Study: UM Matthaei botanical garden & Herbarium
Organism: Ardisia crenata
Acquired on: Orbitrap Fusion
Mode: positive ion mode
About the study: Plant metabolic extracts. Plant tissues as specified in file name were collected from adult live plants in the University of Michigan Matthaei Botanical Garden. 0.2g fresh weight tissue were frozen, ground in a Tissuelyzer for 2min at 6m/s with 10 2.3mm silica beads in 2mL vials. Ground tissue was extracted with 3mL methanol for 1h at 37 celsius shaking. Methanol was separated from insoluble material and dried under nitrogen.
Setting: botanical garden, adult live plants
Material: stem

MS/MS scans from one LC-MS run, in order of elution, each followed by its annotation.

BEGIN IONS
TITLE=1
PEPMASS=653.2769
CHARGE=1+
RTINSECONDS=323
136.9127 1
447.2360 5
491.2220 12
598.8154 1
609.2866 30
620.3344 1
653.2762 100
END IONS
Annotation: Not annotated.

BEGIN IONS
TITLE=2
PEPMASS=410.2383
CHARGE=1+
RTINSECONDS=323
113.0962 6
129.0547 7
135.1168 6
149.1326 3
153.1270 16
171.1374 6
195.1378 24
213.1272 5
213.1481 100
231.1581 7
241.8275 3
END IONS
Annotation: Likely formula C18H32O9 ([M+NH4]+, ion C18H36NO9+). Class: Fatty Acyls. Estimated probability 0.96.

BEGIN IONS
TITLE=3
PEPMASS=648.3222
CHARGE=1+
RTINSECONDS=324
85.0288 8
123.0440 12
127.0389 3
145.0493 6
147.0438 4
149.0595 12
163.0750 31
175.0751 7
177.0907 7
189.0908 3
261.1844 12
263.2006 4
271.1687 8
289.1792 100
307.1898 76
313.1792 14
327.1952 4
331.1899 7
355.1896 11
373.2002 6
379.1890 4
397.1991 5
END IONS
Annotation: Likely formula C30H46O14 ([M+NH4]+, ion C30H50NO14+). Estimated probability 1.00.

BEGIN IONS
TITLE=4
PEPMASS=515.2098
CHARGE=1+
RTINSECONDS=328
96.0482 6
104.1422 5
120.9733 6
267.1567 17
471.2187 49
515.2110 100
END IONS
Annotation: Ion formula C22H36NaO12+; adduct and structure open. Estimated probability 0.94.

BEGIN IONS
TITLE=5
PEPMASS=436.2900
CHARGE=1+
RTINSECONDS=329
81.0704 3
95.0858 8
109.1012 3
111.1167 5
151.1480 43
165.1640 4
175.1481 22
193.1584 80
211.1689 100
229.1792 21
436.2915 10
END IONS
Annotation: Ion formula C21H42NO8+; adduct and structure open. Another ion of the same compound would help confirm this. Estimated probability 0.92.

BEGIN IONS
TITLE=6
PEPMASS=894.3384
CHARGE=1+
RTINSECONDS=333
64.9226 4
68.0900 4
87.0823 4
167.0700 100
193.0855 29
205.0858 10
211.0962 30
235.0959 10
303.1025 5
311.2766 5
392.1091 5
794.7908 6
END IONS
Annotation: Likely formula C42H52O20 ([M+NH4]+, ion C42H56NO20+). Estimated probability 0.92.

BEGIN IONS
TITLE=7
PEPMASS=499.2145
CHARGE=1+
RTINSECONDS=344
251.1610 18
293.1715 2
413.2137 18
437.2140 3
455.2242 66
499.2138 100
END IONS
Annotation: Main product ions: 455.2242 C21H36NaO9+, 437.2140 C21H34NaO8+, 413.2137 C19H34NaO8+, 251.1610 C13H24NaO3+. Likely formula C22H36O11 ([M+Na]+, ion C22H36NaO11+). Estimated probability 0.92.

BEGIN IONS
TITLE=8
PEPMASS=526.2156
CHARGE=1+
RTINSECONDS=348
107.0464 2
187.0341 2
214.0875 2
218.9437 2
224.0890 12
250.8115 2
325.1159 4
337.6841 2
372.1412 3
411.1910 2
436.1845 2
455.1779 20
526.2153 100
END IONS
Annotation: Assigned ions: 455.1779 C22H28N2NaO7+, 436.1845 C22H27N3NaO5+, 411.1910 C23H27N2O5+, 325.1159 C16H18N2NaO4+, 224.0890 C9H15NNaO4+, 187.0341 C6H7N2O5+. Likely formula C25H33N3O8 ([M+Na]+, ion C25H33N3NaO8+). Class: Peptidomimetics. Estimated probability 0.98.

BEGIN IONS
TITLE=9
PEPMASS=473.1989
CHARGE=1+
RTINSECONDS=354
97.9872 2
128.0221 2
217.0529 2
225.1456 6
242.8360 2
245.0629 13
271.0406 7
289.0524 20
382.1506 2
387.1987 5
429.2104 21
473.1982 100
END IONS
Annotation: Likely formula C20H34O11 ([M+Na]+, ion C20H34NaO11+). Class: Fatty Acyls. Estimated probability 0.97.

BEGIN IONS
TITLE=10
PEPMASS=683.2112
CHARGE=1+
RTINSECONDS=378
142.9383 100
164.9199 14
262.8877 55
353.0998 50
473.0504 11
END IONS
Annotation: Unassigned.

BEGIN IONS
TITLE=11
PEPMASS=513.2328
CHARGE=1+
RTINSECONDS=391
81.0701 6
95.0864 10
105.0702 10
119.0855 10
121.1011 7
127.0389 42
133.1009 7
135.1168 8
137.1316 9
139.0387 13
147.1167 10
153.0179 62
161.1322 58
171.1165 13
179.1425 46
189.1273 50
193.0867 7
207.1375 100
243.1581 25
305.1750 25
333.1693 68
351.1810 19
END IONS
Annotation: Tentative composition C25H37O11+. Estimated probability 0.83.

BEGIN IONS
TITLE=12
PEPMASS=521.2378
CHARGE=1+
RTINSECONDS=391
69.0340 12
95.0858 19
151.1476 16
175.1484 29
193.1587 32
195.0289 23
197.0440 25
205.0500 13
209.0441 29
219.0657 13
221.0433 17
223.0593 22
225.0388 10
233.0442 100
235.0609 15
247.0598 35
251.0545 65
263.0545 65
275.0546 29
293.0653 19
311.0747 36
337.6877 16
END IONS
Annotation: Ion formula C27H37O10+; adduct and structure open. Estimated probability 0.92.

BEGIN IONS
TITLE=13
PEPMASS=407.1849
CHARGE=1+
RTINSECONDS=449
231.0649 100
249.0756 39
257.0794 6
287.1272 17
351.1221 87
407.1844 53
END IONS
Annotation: Fragments: 351.1221 C21H19O5+, 249.0756 C13H13O5+, 231.0649 C13H11O4+. Ion formula C25H27O5+; adduct and structure open. Estimated probability 1.00.

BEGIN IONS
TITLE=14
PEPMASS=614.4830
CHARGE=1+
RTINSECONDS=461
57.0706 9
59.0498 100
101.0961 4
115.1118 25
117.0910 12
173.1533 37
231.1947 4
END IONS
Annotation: Likely formula C31H64O10 ([M+NH4]+, ion C31H68NO10+). Class: Organooxygen compounds. Estimated probability 0.95.
Possible structures for C31H64O10 [M+NH4]+ (probability): CCCCOCC(C)OCC(C)OCC(C)OCC(C)OCC(C)OCC(C)OCC(C)OCC(C)OCC(C)O (0.46); CCCCOC(C)COC(C)COC(C)COC(C)COC(C)COC(C)COC(C)COC(C)COC(C)CO (0.09); other (0.45)

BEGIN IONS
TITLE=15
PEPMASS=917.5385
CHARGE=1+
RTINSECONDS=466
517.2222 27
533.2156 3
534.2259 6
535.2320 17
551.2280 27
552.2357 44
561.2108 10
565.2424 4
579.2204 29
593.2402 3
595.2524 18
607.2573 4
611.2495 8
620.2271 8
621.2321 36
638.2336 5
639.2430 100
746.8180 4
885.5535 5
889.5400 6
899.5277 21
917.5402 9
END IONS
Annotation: No annotation.

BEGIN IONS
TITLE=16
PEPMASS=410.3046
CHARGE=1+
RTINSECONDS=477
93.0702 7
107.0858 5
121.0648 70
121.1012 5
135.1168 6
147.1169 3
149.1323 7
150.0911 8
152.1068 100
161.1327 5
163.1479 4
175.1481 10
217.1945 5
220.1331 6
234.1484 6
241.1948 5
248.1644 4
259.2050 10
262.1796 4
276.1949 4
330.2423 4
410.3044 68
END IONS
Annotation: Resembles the [M+H]+ spectrum of FA 18:4 amide of tyramine (m/z 396.2897); the precursor differs by +CH2. (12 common, 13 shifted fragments) That gives C27H39NO2 ([M+H]+). Likely change: one more CH2 (methylated form or homolog). The scaffold is a hypothesis.

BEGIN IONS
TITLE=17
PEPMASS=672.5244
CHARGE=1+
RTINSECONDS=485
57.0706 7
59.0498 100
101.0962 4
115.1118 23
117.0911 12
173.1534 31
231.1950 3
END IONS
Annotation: Likely formula C34H70O11 ([M+NH4]+, ion C34H74NO11+). Class: Organooxygen compounds. Estimated probability 0.98.
Possible structures for C34H70O11 [M+NH4]+ (probability): CCCCOC(C)COC(C)COC(C)COC(C)COC(C)COC(C)COC(C)COC(C)COC(C)COC(C)CO (0.20); CCCCOCC(C)OCC(C)OCC(C)OCC(C)OCC(C)OCC(C)OCC(C)OCC(C)OCC(C)OCC(C)O (in silico) (0.18); other (0.62)

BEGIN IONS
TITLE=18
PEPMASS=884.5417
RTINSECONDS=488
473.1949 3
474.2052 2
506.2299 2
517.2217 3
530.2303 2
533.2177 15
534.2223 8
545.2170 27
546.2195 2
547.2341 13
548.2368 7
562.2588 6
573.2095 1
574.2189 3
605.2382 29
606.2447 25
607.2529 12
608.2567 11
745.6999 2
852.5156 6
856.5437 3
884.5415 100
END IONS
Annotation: No annotation.

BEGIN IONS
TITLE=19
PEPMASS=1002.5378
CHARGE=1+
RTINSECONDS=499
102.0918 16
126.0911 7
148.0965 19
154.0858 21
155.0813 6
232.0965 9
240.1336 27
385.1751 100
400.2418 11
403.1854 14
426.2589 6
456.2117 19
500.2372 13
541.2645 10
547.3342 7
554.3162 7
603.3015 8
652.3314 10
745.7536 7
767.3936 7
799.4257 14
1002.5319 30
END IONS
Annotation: Assigned ions: 385.1751 C21H25N2O5+, 240.1336 C11H18N3O3+. C49H75N7O15, [M+H]+: C=C1C(=O)NC(C)C(=O)N(C)C(C)C(=O)NC(C(OC(=O)C(NC(=O)CC)C(O)C(C)C)C(C)C)C(=O)N(C)C(C(C)OC)C(=O)OC(C(C)C)C(NC(C)=O)C(=O)OC(Cc2ccccc2)C(=O)N1C or an isomer (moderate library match). Compound class: Peptidomimetics.

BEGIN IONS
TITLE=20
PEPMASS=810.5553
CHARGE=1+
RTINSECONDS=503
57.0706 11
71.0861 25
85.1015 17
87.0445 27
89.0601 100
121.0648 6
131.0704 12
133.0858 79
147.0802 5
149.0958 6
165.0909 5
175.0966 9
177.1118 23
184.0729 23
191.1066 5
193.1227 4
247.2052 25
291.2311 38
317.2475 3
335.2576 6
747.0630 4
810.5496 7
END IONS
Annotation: Likely formula C41H76O14 ([M+NH4]+, ion C41H80NO14+). Class: Phenol ethers. Estimated probability 0.92.
Possible structures for C41H76O14 [M+NH4]+ (probability): CCCCCCCCCc1ccc(OCCOCCOCCOCCOCCOCCOCCOCCOCCOCCOCCOCCOCCO)cc1 (0.46); CCCCCCC(C)(C)c1ccc(OCCOCCOCCOCCOCCOCCOCCOCCOCCOCCOCCOCCOCCO)cc1 (0.07); CCC(C)CCC(CC)c1ccc(OCCOCCOCCOCCOCCOCCOCCOCCOCCOCCOCCOCCOCCO)cc1 (0.05); CCCCCC(C)(CC)c1ccc(OCCOCCOCCOCCOCCOCCOCCOCCOCCOCCOCCOCCOCCO)cc1 (0.04); other (0.38)
